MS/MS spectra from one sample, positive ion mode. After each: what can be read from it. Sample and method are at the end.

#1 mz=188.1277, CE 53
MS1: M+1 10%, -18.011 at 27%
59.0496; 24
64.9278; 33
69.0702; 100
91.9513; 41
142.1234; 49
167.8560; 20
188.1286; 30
The ion is C9H18NO3+. Observed at 6.8 min.
Peaks:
  188.1286: C9H18NO3+ (precursor)
  142.1234: C8H16NO+ (loss of CH2O2)
  69.0702: C5H9+ (loss of C4H9NO3)
  59.0496: C3H7O+ (loss of C6H11NO2)

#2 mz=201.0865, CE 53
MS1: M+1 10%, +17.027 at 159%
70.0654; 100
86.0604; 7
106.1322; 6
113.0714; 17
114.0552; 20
The ion is C8H13N2O4+. Likely class: Carboxylic acids and derivatives. Observed at 6.8 min.
Peaks:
  114.0552: C5H8NO2+ (loss of C3H5NO2)
  113.0714: C5H9N2O+ (loss of C3H4O3)
  86.0604: C4H8NO+ (loss of C4H5NO3)
  70.0654: C4H8N+ (loss of C4H5NO4)

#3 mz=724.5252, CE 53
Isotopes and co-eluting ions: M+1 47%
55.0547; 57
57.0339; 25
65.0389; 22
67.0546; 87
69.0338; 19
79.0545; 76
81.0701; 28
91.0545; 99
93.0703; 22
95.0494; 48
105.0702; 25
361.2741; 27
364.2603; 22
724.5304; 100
The ion is C41H75NO7P+. Observed at 6.9 min.
Peaks:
  724.5304: C41H75NO7P+ (precursor)
  361.2741: C23H37O3+
  105.0702: C8H9+
  95.0494: C6H7O+
  93.0703: C7H9+
  91.0545: C7H7+
  81.0701: C6H9+
  79.0545: C6H7+
  69.0338: C4H5O+
  67.0546: C5H7+
  65.0389: C5H5+
  57.0339: C3H5O+
  55.0547: C4H7+

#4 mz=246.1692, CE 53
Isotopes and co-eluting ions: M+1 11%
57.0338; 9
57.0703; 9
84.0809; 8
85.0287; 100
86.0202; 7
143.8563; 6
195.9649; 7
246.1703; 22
The ion is C12H24NO4+. Likely class: Fatty Acyls. Observed at 7.6 min.
Peaks:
  246.1703: C12H24NO4+ (precursor)
  85.0287: C4H5O2+ (loss of C8H19NO2)
  84.0809: C5H10N+ (loss of C7H14O4)
  57.0703: C4H9+ (loss of C8H15NO4)
  57.0338: C3H5O+ (loss of C9H19NO3)

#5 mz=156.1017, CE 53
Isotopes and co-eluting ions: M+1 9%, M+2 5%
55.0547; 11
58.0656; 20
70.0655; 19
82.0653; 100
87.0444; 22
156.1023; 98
The ion is C8H14NO2+. Possibly formed in the source. Observed at 7.7 min.
Peaks:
  156.1023: C8H14NO2+ (precursor)
  87.0444: C4H7O2+ (loss of C4H7N)
  82.0653: C5H8N+ (loss of C3H6O2)
  70.0655: C4H8N+ (loss of C4H6O2)
  58.0656: C3H8N+ (loss of C5H6O2)
  55.0547: C4H7+ (loss of C4H7NO2)

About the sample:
Source: Rattus norvegicus
Instrument: Thermo Q Exactive Orbitrap
Preparation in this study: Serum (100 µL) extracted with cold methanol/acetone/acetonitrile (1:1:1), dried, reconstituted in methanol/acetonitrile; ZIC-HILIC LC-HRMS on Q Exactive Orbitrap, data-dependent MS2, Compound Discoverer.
Sample metadata: material: serum; time: 3 weeks treatment; health: control (group housed); dose: 15 mg/kg/day; treatment: fluoxetine
Title: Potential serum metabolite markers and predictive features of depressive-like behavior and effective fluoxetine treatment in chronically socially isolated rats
